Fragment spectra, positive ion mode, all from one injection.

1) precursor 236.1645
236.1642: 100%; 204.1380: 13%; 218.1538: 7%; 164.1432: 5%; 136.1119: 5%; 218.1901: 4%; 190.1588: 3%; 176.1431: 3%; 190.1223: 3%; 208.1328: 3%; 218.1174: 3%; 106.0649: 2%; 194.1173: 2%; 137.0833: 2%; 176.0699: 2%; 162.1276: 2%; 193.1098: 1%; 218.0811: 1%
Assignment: The ion is C14H22NO2+. Confidence 0.99. Retention 276 s.
Fragment ions: m/z 106.0649 C7H8N+; m/z 136.1119 C9H14N+; m/z 137.0833 C8H11NO+•; m/z 162.1276 C11H16N+ loss of C3H6O2; m/z 164.1432 C11H18N+ loss of C3H4O2; m/z 176.1431 C12H18N+ loss of C2H4O2; m/z 190.1223 C12H16NO+ loss of C2H6O; m/z 190.1588 C13H20N+ loss of CH2O2; m/z 193.1098 C11H15NO2+•; m/z 194.1173 C11H16NO2+ loss of C3H6; m/z 204.1380 C13H18NO+ loss of CH4O; m/z 208.1328 C12H18NO2+ loss of C2H4; m/z 218.1538 C14H20NO+ loss of H2O; m/z 236.1642 C14H22NO2+ precursor

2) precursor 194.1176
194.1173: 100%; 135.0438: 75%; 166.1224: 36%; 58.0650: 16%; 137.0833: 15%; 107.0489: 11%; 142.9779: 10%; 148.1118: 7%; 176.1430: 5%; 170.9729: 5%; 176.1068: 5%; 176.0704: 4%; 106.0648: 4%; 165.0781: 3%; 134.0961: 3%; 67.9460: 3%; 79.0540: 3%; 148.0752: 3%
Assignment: The ion is C11H16NO2+. Confidence 0.99. Retention 276 s.
Fragment ions: m/z 58.0650 C3H8N+; m/z 106.0648 C7H8N+ loss of C4H8O2; m/z 107.0489 C7H7O+ loss of C4H9NO; m/z 134.0961 C9H12N+ loss of C2H4O2; m/z 135.0438 C8H7O2+ loss of C3H9N; m/z 137.0833 C8H11NO+•; m/z 148.1118 C10H14N+ loss of CH2O2; m/z 166.1224 C10H16NO+ loss of CO; m/z 176.1068 C11H14NO+ loss of H2O; m/z 194.1173 C11H16NO2+ precursor

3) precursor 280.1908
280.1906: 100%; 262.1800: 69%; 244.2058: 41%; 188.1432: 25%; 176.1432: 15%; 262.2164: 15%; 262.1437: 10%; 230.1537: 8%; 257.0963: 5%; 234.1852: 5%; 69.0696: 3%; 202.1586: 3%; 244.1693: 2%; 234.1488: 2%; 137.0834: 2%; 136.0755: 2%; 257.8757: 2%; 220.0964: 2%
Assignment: The ion is C16H26NO3+. Confidence 0.98. Retention 277 s.
Possible structures for C16H25NO3 [M+H]+ (probability): CC1CC(O)C23CCCN4CCCC42C(=O)CC3C1O: 5%; Serratine, CC1(O)CC(O)C23CCCN4CCCC42C(=O)CC3C1: 4%; CC1CC2(O)N3CCCC(C3)CC23CC(=O)CC3C1O: 4%; CC1CC23C4CCCN2CCCC3(O)C(CC4=O)C1O: 4%; not listed: 83%
Fragment ions: m/z 69.0696 C5H9+; m/z 176.1432 C12H18N+; m/z 188.1432 C13H18N+ loss of C3H8O3; m/z 230.1537 C15H20NO+ loss of CH6O2; m/z 234.1852 C15H24NO+ loss of CH2O2; m/z 262.1800 C16H24NO2+ loss of H2O; m/z 280.1906 C16H26NO3+ precursor

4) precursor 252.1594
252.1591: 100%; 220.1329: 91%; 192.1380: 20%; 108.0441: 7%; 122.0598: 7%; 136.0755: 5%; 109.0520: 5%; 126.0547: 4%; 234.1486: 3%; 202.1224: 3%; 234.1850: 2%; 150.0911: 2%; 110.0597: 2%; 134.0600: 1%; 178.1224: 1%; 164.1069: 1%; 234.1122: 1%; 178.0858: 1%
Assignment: Ion C14H22NO3+, likely [M+H]+ of C14H21NO3; structure open. Confidence 0.98. Retention 278 s.
Possible structures for C14H21NO3 [M+H]+ (probability): COC(=O)CCCCCCCc1ccc(O)cn1 (in silico): 10%; not listed: 90%
Fragment ions: m/z 108.0441 C6H6NO+; m/z 122.0598 C7H8NO+; m/z 126.0547 C6H8NO2+; m/z 136.0755 C8H10NO+; m/z 192.1380 C12H18NO+ loss of C2H4O2; m/z 220.1329 C13H18NO2+ loss of CH4O; m/z 252.1591 C14H22NO3+ precursor

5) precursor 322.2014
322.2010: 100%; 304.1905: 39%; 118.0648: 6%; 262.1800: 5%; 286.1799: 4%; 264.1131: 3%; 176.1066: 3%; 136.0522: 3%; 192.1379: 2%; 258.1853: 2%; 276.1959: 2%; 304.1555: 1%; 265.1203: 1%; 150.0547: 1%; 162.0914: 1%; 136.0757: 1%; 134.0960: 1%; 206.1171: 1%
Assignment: The ion is C18H28NO4+. Confidence 0.96. Retention 280 s.
Fragment ions: m/z 118.0648 C8H8N+; m/z 176.1066 C11H14NO+; m/z 192.1379 C12H18NO+; m/z 258.1853 C17H24NO+ loss of CH2O2 + H2O; m/z 262.1800 C16H24NO2+ loss of C2H4O2; m/z 276.1959 C17H26NO2+ loss of CH2O2; m/z 286.1799 C18H24NO2+ loss of 2 H2O; m/z 304.1905 C18H26NO3+ loss of H2O; m/z 322.2010 C18H28NO4+ precursor

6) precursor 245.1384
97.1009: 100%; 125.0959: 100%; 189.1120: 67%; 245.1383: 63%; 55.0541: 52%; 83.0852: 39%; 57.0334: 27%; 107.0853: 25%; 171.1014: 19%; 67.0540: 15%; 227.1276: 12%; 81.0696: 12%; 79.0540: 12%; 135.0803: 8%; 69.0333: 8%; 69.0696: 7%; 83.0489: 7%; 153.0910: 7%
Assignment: The ion is C12H21O5+. Confidence 1.00. Retention 281 s.
Fragment ions: m/z 55.0541 C4H7+; m/z 57.0334 C3H5O+; m/z 67.0540 C5H7+; m/z 69.0333 C4H5O+; m/z 69.0696 C5H9+; m/z 79.0540 C6H7+; m/z 81.0696 C6H9+; m/z 83.0489 C5H7O+; m/z 83.0852 C6H11+; m/z 97.1009 C7H13+; m/z 107.0853 C8H11+; m/z 125.0959 C8H13O+; m/z 135.0803 C9H11O+; m/z 153.0910 C9H13O2+ loss of C3H8O3; m/z 171.1014 C9H15O3+ loss of C3H6O2; m/z 189.1120 C9H17O4+ loss of C3H4O; m/z 227.1276 C12H19O4+ loss of H2O; m/z 245.1383 C12H21O5+ precursor

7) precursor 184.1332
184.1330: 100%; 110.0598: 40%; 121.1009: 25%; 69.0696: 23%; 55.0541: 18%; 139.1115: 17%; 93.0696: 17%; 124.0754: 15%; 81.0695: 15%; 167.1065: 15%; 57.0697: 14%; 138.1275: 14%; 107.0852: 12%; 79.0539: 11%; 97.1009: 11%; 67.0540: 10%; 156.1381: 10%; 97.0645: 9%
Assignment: The ion is C10H18NO2+. Confidence 1.00. Retention 281 s.
Fragment ions: m/z 55.0541 C4H7+; m/z 57.0697 C4H9+; m/z 67.0540 C5H7+; m/z 69.0696 C5H9+; m/z 79.0539 C6H7+; m/z 81.0695 C6H9+; m/z 93.0696 C7H9+ loss of C3H9NO2; m/z 97.0645 C6H9O+ loss of C4H9NO; m/z 97.1009 C7H13+ loss of C3H5NO2; m/z 107.0852 C8H11+ loss of C2H7NO2; m/z 110.0598 C6H8NO+ loss of C4H10O; m/z 121.1009 C9H13+ loss of CH5NO2; m/z 124.0754 C7H10NO+ loss of C3H8O; m/z 138.1275 C9H16N+ loss of CH2O2; m/z 139.1115 C9H15O+ loss of CH3NO; m/z 156.1381 C9H18NO+ loss of CO; m/z 167.1065 C10H15O2+ loss of NH3; m/z 184.1330 C10H18NO2+ precursor

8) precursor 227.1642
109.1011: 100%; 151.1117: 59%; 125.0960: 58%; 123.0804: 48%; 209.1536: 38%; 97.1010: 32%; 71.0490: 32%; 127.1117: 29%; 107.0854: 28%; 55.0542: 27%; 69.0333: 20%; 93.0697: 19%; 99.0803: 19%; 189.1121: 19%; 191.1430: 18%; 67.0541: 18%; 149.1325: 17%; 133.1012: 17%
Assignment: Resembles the [M+H-H2O]+ spectrum of 3-hydroxy-4-decenoic acid (CCCCCC=CC(O)CC(=O)O, m/z 169.1223); the precursor differs by +C3H6O. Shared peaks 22, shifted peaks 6. That gives C13H23O3+. The scaffold is a hypothesis. Retention 282 s.
Fragment ions: m/z 55.0542 C4H7+; m/z 67.0541 C5H7+; m/z 69.0333 C4H5O+; m/z 71.0490 C4H7O+; m/z 93.0697 C7H9+; m/z 99.0803 C6H11O+; m/z 107.0854 C8H11+; m/z 109.1011 C8H13+; m/z 123.0804 C8H11O+; m/z 125.0960 C8H13O+; m/z 127.1117 C8H15O+; m/z 133.1012 C10H13+ loss of C3H10O3; m/z 151.1117 C10H15O+ loss of C3H8O2; m/z 191.1430 C13H19O+ loss of 2 H2O; m/z 209.1536 C13H21O2+ loss of H2O

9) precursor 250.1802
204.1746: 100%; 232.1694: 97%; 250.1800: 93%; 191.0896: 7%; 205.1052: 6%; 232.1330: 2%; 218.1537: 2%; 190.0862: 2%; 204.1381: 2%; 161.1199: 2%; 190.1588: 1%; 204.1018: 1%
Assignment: Ion C15H24NO2+, likely [M+H]+ of C15H23NO2; structure open. Confidence 0.97. Retention 282 s.
Possible structures for C15H23NO2 [M+H]+ (probability): 10-pyridin-3-yldecanoic acid, O=C(O)CCCCCCCCCc1cccnc1: 8%; 10-pyridin-2-yldecanoic acid, O=C(O)CCCCCCCCCc1ccccn1: 4%; not listed: 88%
Fragment ions: m/z 204.1746 C14H22N+ loss of CH2O2; m/z 232.1694 C15H22NO+ loss of H2O; m/z 250.1800 C15H24NO2+ precursor

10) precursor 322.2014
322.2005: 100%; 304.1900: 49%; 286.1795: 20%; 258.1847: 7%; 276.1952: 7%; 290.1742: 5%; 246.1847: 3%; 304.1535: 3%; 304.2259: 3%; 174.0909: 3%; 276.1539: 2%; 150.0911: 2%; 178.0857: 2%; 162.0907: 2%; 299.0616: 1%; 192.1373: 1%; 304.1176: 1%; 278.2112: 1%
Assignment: Ion C18H28NO4+, likely [M+H]+ of C18H27NO4; structure open. Confidence 0.94. Retention 286 s.
Fragment ions: m/z 150.0911 C9H12NO+; m/z 174.0909 C11H12NO+; m/z 246.1847 C16H24NO+ loss of C2H4O3; m/z 258.1847 C17H24NO+ loss of CH2O2 + H2O; m/z 276.1952 C17H26NO2+ loss of CH2O2; m/z 286.1795 C18H24NO2+ loss of 2 H2O; m/z 290.1742 C17H24NO3+ loss of CH4O; m/z 304.1900 C18H26NO3+ loss of H2O; m/z 322.2005 C18H28NO4+ precursor

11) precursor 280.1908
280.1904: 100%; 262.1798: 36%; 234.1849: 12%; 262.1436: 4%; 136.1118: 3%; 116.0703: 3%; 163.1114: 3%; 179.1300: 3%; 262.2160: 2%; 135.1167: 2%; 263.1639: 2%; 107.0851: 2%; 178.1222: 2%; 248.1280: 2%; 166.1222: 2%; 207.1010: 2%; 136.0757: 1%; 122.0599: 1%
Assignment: Ion C16H26NO3+, likely [M+H]+ of C16H25NO3; structure open. Confidence 0.90. Retention 289 s.
Fragment ions: m/z 107.0851 C8H11+; m/z 116.0703 C5H10NO2+; m/z 135.1167 C10H15+; m/z 136.1118 C9H14N+; m/z 163.1114 C11H15O+; m/z 166.1222 C10H16NO+; m/z 178.1222 C11H16NO+; m/z 207.1010 C12H15O3+ loss of C4H11N; m/z 234.1849 C15H24NO+ loss of CH2O2; m/z 262.1798 C16H24NO2+ loss of H2O; m/z 263.1639 C16H23O3+ loss of NH3; m/z 280.1904 C16H26NO3+ precursor

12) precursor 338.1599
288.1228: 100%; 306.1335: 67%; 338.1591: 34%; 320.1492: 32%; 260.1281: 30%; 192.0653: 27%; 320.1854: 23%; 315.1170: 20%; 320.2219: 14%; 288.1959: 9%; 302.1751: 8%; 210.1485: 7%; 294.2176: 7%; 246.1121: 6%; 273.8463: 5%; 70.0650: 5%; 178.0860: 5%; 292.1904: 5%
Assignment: The ion is C17H24NO6+. Confidence 1.00. Retention 289 s.
Fragment ions: m/z 70.0650 C4H8N+; m/z 178.0860 C10H12NO2+; m/z 192.0653 C10H10NO3+; m/z 210.1485 C12H20NO2+; m/z 246.1121 C14H16NO3+ loss of C3H8O3; m/z 260.1281 C15H18NO3+ loss of C2H6O3; m/z 288.1228 C16H18NO4+ loss of CH6O2; m/z 306.1335 C16H20NO5+ loss of CH4O; m/z 320.1492 C17H22NO5+ loss of H2O; m/z 338.1591 C17H24NO6+ precursor

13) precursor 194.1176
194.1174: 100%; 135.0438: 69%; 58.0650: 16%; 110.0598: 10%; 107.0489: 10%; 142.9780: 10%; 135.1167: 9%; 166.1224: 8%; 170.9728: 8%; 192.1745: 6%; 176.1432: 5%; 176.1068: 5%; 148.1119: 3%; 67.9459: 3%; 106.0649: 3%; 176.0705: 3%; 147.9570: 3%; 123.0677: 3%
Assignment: The ion is C11H16NO2+. Confidence 0.98. Retention 289 s.
Fragment ions: m/z 58.0650 C3H8N+; m/z 106.0649 C7H8N+ loss of C4H8O2; m/z 107.0489 C7H7O+ loss of C4H9NO; m/z 110.0598 C6H8NO+ loss of C5H8O; m/z 135.0438 C8H7O2+ loss of C3H9N; m/z 135.1167 C10H15+ loss of CHNO2; m/z 148.1119 C10H14N+ loss of CH2O2; m/z 166.1224 C10H16NO+ loss of CO; m/z 176.1068 C11H14NO+ loss of H2O; m/z 194.1174 C11H16NO2+ precursor

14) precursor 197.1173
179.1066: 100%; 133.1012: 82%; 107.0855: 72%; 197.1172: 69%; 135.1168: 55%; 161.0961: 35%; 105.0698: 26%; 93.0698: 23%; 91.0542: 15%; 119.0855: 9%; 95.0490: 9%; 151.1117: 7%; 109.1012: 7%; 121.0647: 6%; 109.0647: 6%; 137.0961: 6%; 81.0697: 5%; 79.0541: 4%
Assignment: Putatively Loliolide (C11H16O3, [M+H]+): O1C(=O)C=C2C(C)(C)CC(O)CC12C. Retention 290 s.
Fragment ions: m/z 79.0541 C6H7+; m/z 81.0697 C6H9+; m/z 91.0542 C7H7+; m/z 93.0698 C7H9+; m/z 95.0490 C6H7O+; m/z 105.0698 C8H9+ loss of C3H8O3; m/z 107.0855 C8H11+ loss of C3H6O3; m/z 109.0647 C7H9O+ loss of C4H8O2; m/z 109.1012 C8H13+ loss of C3H4O3; m/z 119.0855 C9H11+ loss of C2H6O3; m/z 121.0647 C8H9O+ loss of C3H8O2; m/z 133.1012 C10H13+ loss of CH2O2 + H2O; m/z 135.1168 C10H15+ loss of CH2O3; m/z 137.0961 C9H13O+ loss of C2H4O2; m/z 151.1117 C10H15O+ loss of CH2O2; m/z 161.0961 C11H13O+ loss of 2 H2O; m/z 179.1066 C11H15O2+ loss of H2O; m/z 197.1172 C11H17O3+ precursor

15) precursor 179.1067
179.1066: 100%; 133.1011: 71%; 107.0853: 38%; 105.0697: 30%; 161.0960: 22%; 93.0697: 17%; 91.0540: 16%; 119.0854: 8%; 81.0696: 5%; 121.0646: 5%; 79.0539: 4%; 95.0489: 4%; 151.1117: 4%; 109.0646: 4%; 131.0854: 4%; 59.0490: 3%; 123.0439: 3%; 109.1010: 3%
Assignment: The ion is C11H15O2+. Confidence 1.00. Co-elutes with scan 14, which gives this ion as a fragment: possibly formed in the source. Retention 290 s.
Fragment ions: m/z 59.0490 C3H7O+; m/z 79.0539 C6H7+; m/z 81.0696 C6H9+ loss of C5H6O2; m/z 91.0540 C7H7+ loss of C4H8O2; m/z 93.0697 C7H9+ loss of C4H6O2; m/z 95.0489 C6H7O+ loss of C5H8O; m/z 105.0697 C8H9+ loss of C3H6O2; m/z 107.0853 C8H11+ loss of C3H4O2; m/z 109.0646 C7H9O+ loss of C4H6O; m/z 109.1010 C8H13+ loss of C3H2O2; m/z 119.0854 C9H11+ loss of C2H4O2; m/z 121.0646 C8H9O+ loss of C3H6O; m/z 123.0439 C7H7O2+ loss of C4H8; m/z 131.0854 C10H11+ loss of CH4O2; m/z 133.1011 C10H13+ loss of CH2O2; m/z 151.1117 C10H15O+ loss of CO; m/z 161.0960 C11H13O+ loss of H2O; m/z 179.1066 C11H15O2+ precursor

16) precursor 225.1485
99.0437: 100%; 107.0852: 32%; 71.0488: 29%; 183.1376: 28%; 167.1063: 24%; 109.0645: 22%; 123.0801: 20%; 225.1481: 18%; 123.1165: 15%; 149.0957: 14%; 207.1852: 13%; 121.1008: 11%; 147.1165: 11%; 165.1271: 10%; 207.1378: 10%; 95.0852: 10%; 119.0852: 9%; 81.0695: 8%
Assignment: The ion is C13H21O3+. Confidence 1.00. Retention 293 s.
Fragment ions: m/z 71.0488 C4H7O+; m/z 81.0695 C6H9+; m/z 95.0852 C7H11+; m/z 99.0437 C5H7O2+; m/z 107.0852 C8H11+; m/z 109.0645 C7H9O+; m/z 119.0852 C9H11+; m/z 121.1008 C9H13+; m/z 123.0801 C8H11O+; m/z 123.1165 C9H15+; m/z 147.1165 C11H15+ loss of C2H6O3; m/z 149.0957 C10H13O+ loss of C3H8O2; m/z 165.1271 C11H17O+ loss of C2H4O2; m/z 167.1063 C10H15O2+ loss of C3H6O; m/z 183.1376 C11H19O2+ loss of C2H2O; m/z 207.1378 C13H19O2+ loss of H2O; m/z 225.1481 C13H21O3+ precursor

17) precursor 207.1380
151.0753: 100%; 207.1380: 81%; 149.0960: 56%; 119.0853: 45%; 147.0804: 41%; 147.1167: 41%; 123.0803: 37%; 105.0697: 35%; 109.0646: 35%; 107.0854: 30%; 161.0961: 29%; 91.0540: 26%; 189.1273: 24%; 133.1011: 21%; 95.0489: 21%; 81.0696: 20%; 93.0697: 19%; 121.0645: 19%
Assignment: Ion C13H19O2+, likely [M+H]+ of C13H18O2; structure open. Confidence 0.71. Retention 294 s.
Fragment ions: m/z 81.0696 C6H9+; m/z 91.0540 C7H7+; m/z 93.0697 C7H9+; m/z 95.0489 C6H7O+; m/z 105.0697 C8H9+; m/z 107.0854 C8H11+; m/z 109.0646 C7H9O+ loss of C6H10O; m/z 119.0853 C9H11+ loss of C4H8O2; m/z 121.0645 C8H9O+ loss of C5H10O; m/z 123.0803 C8H11O+ loss of C5H8O; m/z 133.1011 C10H13+ loss of C3H6O2; m/z 147.0804 C10H11O+ loss of C3H8O; m/z 147.1167 C11H15+ loss of C2H4O2; m/z 149.0960 C10H13O+ loss of C3H6O; m/z 151.0753 C9H11O2+ loss of C4H8; m/z 161.0961 C11H13O+ loss of C2H6O; m/z 189.1273 C13H17O+ loss of H2O; m/z 207.1380 C13H19O2+ precursor

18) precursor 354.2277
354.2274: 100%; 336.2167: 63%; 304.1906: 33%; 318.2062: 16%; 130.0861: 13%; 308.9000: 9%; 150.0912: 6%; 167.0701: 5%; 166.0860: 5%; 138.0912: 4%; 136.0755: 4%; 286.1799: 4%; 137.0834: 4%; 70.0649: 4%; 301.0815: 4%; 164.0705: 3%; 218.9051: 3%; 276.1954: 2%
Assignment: Ion C19H32NO5+, likely [M+H]+ of C19H31NO5; structure open. Confidence 0.92. Retention 294 s.
Fragment ions: m/z 70.0649 C4H8N+; m/z 130.0861 C6H12NO2+; m/z 136.0755 C8H10NO+; m/z 138.0912 C8H12NO+; m/z 150.0912 C9H12NO+; m/z 164.0705 C9H10NO2+; m/z 166.0860 C9H12NO2+; m/z 167.0701 C9H11O3+; m/z 286.1799 C18H24NO2+ loss of CH8O3; m/z 304.1906 C18H26NO3+ loss of CH6O2; m/z 318.2062 C19H28NO3+ loss of 2 H2O; m/z 336.2167 C19H30NO4+ loss of H2O; m/z 354.2274 C19H32NO5+ precursor

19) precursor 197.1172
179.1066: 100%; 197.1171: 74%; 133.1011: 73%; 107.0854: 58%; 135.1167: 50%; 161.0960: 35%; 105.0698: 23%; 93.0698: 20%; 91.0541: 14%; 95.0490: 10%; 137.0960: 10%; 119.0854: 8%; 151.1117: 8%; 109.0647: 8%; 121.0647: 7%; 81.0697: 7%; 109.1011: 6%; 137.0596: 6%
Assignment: Putatively Loliolide (C11H16O3, [M+H]+): CC1(C)CC(O)CC2(C)OC(=O)C=C12. Retention 297 s.
Fragment ions: m/z 81.0697 C6H9+; m/z 91.0541 C7H7+; m/z 93.0698 C7H9+; m/z 95.0490 C6H7O+; m/z 105.0698 C8H9+ loss of C3H8O3; m/z 107.0854 C8H11+ loss of C3H6O3; m/z 109.0647 C7H9O+ loss of C4H8O2; m/z 109.1011 C8H13+ loss of C3H4O3; m/z 119.0854 C9H11+ loss of C2H6O3; m/z 121.0647 C8H9O+ loss of C3H8O2; m/z 133.1011 C10H13+ loss of CH2O2 + H2O; m/z 135.1167 C10H15+ loss of CH2O3; m/z 137.0596 C8H9O2+ loss of C3H8O; m/z 137.0960 C9H13O+ loss of C2H4O2; m/z 151.1117 C10H15O+ loss of CH2O2; m/z 161.0960 C11H13O+ loss of 2 H2O; m/z 179.1066 C11H15O2+ loss of H2O; m/z 197.1171 C11H17O3+ precursor

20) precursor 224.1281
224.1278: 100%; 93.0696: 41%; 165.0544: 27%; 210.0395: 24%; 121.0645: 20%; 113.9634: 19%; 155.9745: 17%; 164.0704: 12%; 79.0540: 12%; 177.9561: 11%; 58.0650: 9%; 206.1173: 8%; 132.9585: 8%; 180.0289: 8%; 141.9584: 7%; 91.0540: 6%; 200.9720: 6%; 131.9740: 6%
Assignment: The ion is C12H18NO3+. Confidence 1.00. Retention 298 s.
Fragment ions: m/z 58.0650 C3H8N+; m/z 79.0540 C6H7+; m/z 91.0540 C7H7+; m/z 93.0696 C7H9+; m/z 121.0645 C8H9O+; m/z 164.0704 C9H10NO2+ loss of C3H8O; m/z 165.0544 C9H9O3+ loss of C3H9N; m/z 206.1173 C12H16NO2+ loss of H2O; m/z 224.1278 C12H18NO3+ precursor

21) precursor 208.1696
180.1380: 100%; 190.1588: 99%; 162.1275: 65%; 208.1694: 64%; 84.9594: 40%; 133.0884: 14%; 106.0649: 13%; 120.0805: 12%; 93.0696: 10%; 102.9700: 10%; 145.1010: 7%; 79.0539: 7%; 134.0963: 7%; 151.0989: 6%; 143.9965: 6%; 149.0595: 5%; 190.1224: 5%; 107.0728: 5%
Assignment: Ion C13H22NO+, likely [M+H]+ of C13H21NO; structure open. Confidence 0.94. Retention 298 s.
Fragment ions: m/z 79.0539 C6H7+; m/z 93.0696 C7H9+; m/z 106.0649 C7H8N+; m/z 120.0805 C8H10N+ loss of C5H12O; m/z 134.0963 C9H12N+ loss of C4H10O; m/z 145.1010 C11H13+ loss of C2H9NO; m/z 162.1275 C11H16N+ loss of C2H6O; m/z 180.1380 C11H18NO+ loss of C2H4; m/z 190.1588 C13H20N+ loss of H2O; m/z 208.1694 C13H22NO+ precursor

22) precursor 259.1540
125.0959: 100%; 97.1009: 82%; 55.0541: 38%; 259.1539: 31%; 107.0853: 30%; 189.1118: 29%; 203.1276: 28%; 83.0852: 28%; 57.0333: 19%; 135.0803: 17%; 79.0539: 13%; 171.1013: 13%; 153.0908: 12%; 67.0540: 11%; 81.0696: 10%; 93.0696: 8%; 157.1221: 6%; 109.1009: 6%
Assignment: The ion is C13H23O5+. Confidence 1.00. Retention 300 s.
Fragment ions: m/z 55.0541 C4H7+; m/z 57.0333 C3H5O+; m/z 67.0540 C5H7+; m/z 79.0539 C6H7+; m/z 81.0696 C6H9+; m/z 83.0852 C6H11+; m/z 93.0696 C7H9+; m/z 97.1009 C7H13+; m/z 107.0853 C8H11+; m/z 109.1009 C8H13+; m/z 125.0959 C8H13O+; m/z 135.0803 C9H11O+; m/z 153.0908 C9H13O2+; m/z 157.1221 C9H17O2+; m/z 171.1013 C9H15O3+ loss of C4H8O2; m/z 189.1118 C9H17O4+ loss of C4H6O; m/z 203.1276 C10H19O4+ loss of C3H4O; m/z 259.1539 C13H23O5+ precursor

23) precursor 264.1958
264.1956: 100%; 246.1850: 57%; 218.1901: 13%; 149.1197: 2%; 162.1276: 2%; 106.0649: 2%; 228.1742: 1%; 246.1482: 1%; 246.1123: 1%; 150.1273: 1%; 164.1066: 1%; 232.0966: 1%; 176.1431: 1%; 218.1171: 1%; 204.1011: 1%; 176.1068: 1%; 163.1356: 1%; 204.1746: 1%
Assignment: Ion C16H26NO2+, likely [M+H]+ of C16H25NO2; structure open. Confidence 0.96. Retention 300 s.
Possible structures for C16H25NO2 [M+H]+ (probability): 11-pyridin-4-ylundecanoic acid, O=C(O)CCCCCCCCCCc1ccncc1: 10%; 11-pyridin-2-ylundecanoic acid, O=C(O)CCCCCCCCCCc1ccccn1: 9%; not listed: 81%
Fragment ions: m/z 162.1276 C11H16N+; m/z 218.1901 C15H24N+ loss of CH2O2; m/z 246.1850 C16H24NO+ loss of H2O; m/z 264.1956 C16H26NO2+ precursor

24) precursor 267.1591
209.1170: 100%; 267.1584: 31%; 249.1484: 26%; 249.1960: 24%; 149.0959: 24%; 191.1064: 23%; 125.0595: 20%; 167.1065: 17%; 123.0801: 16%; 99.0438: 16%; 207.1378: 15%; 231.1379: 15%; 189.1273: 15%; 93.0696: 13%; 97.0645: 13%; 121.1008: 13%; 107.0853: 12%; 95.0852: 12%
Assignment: The ion is C15H23O4+. Confidence 1.00. Retention 301 s.
Fragment ions: m/z 93.0696 C7H9+; m/z 95.0852 C7H11+; m/z 97.0645 C6H9O+; m/z 99.0438 C5H7O2+; m/z 107.0853 C8H11+; m/z 121.1008 C9H13+; m/z 123.0801 C8H11O+; m/z 125.0595 C7H9O2+; m/z 149.0959 C10H13O+; m/z 167.1065 C10H15O2+; m/z 189.1273 C13H17O+ loss of C2H6O3; m/z 191.1064 C12H15O2+ loss of C3H8O2; m/z 207.1378 C13H19O2+ loss of C2H4O2; m/z 209.1170 C12H17O3+ loss of C3H6O; m/z 231.1379 C15H19O2+ loss of 2 H2O; m/z 249.1484 C15H21O3+ loss of H2O; m/z 267.1584 C15H23O4+ precursor

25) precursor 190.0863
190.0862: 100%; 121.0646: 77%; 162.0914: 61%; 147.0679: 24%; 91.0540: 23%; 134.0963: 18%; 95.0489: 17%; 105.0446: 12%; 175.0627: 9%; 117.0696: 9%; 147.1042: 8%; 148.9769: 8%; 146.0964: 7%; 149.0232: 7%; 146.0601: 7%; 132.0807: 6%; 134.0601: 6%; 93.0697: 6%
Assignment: The ion is C11H12NO2+. Confidence 1.00. Retention 303 s.
Fragment ions: m/z 91.0540 C7H7+ loss of C4H5NO2; m/z 93.0697 C7H9+ loss of C4H3NO2; m/z 95.0489 C6H7O+ loss of C5H5NO; m/z 117.0696 C9H9+ loss of C2H3NO2; m/z 121.0646 C8H9O+ loss of C3H3NO; m/z 132.0807 C9H10N+ loss of C2H2O2; m/z 134.0601 C8H8NO+ loss of C3H4O; m/z 134.0963 C9H12N+ loss of C2O2; m/z 146.0601 C9H8NO+ loss of C2H4O; m/z 146.0964 C10H12N+ loss of CO2; m/z 147.0679 C9H9NO+•; m/z 162.0914 C10H12NO+ loss of CO; m/z 175.0627 C10H9NO2+•; m/z 190.0862 C11H12NO2+ precursor

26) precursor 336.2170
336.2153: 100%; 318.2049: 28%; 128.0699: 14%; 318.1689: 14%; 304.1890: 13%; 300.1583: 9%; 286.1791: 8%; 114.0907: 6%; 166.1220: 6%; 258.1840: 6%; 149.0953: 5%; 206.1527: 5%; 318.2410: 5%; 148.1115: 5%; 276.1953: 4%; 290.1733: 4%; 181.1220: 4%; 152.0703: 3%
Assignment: The ion is C19H30NO4+. Confidence 0.98. Retention 303 s.
Fragment ions: m/z 114.0907 C6H12NO+; m/z 128.0699 C6H10NO2+; m/z 148.1115 C10H14N+; m/z 149.0953 C10H13O+; m/z 152.0703 C8H10NO2+; m/z 166.1220 C10H16NO+; m/z 181.1220 C11H17O2+; m/z 206.1527 C13H20NO+; m/z 258.1840 C17H24NO+ loss of C2H6O3; m/z 276.1953 C17H26NO2+ loss of C2H4O2; m/z 286.1791 C18H24NO2+ loss of CH6O2; m/z 318.2049 C19H28NO3+ loss of H2O; m/z 336.2153 C19H30NO4+ precursor

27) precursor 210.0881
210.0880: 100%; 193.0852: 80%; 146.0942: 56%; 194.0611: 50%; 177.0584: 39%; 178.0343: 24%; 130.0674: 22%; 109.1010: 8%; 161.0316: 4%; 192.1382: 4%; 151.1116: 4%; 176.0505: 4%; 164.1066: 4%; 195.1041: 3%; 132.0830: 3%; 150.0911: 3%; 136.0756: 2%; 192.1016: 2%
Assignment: Unknown. Retention 304 s.

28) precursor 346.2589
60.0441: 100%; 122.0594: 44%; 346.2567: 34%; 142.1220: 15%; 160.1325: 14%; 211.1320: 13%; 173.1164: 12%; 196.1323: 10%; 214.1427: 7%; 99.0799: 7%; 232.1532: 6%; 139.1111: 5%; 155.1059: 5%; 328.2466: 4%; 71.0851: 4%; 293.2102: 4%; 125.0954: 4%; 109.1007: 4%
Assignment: C18H36NO5+ fits the precursor and fragments; [M+H]+ of C18H35NO5. Structure not assigned. Retention 305 s.
Fragment ions: m/z 60.0441 C2H6NO+; m/z 71.0851 C5H11+; m/z 99.0799 C6H11O+; m/z 122.0594 C7H8NO+; m/z 125.0954 C8H13O+; m/z 139.1111 C9H15O+; m/z 142.1220 C8H16NO+; m/z 155.1059 C9H15O2+; m/z 160.1325 C8H18NO2+; m/z 173.1164 C9H17O3+; m/z 214.1427 C11H20NO3+; m/z 232.1532 C11H22NO4+; m/z 293.2102 C18H29O3+ loss of 2 H2O + NH3; m/z 328.2466 C18H34NO4+ loss of H2O; m/z 346.2567 C18H36NO5+ precursor

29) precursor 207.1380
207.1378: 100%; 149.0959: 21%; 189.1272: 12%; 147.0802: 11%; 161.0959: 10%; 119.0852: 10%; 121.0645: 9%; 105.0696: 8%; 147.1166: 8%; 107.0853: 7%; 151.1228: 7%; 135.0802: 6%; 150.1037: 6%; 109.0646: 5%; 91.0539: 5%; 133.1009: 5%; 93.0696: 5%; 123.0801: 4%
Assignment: Ion C13H19O2+, likely [M+H]+ of C13H18O2; structure open. Confidence 0.79. Retention 306 s.
Possible structures for C13H18O2 [M+H]+ (probability): 4-Oxo-b-ionone, CC(=O)C=CC1=C(C)C(=O)CCC1(C)C: 7%; CC1=CCC2(O1)C(C)=CC(=O)CC2(C)C: 6%; 3,5,5-trimethyl-4-[(E)-3-oxobut-1-enyl]cyclohex-3-en-1-one, CC(=O)C=CC1=C(C)CC(=O)CC1(C)C: 5%; not listed: 82%
Fragment ions: m/z 91.0539 C7H7+; m/z 93.0696 C7H9+; m/z 105.0696 C8H9+; m/z 107.0853 C8H11+; m/z 109.0646 C7H9O+ loss of C6H10O; m/z 119.0852 C9H11+ loss of C4H8O2; m/z 121.0645 C8H9O+ loss of C5H10O; m/z 123.0801 C8H11O+ loss of C5H8O; m/z 133.1009 C10H13+ loss of C3H6O2; m/z 135.0802 C9H11O+ loss of C4H8O; m/z 147.0802 C10H11O+ loss of C3H8O; m/z 147.1166 C11H15+ loss of C2H4O2; m/z 149.0959 C10H13O+ loss of C3H6O; m/z 150.1037 C10H14O+•; m/z 161.0959 C11H13O+ loss of C2H6O; m/z 189.1272 C13H17O+ loss of H2O; m/z 207.1378 C13H19O2+ precursor

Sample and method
Mass spectrometer: Orbitrap Fusion Lumos
Material: algal extract
Method: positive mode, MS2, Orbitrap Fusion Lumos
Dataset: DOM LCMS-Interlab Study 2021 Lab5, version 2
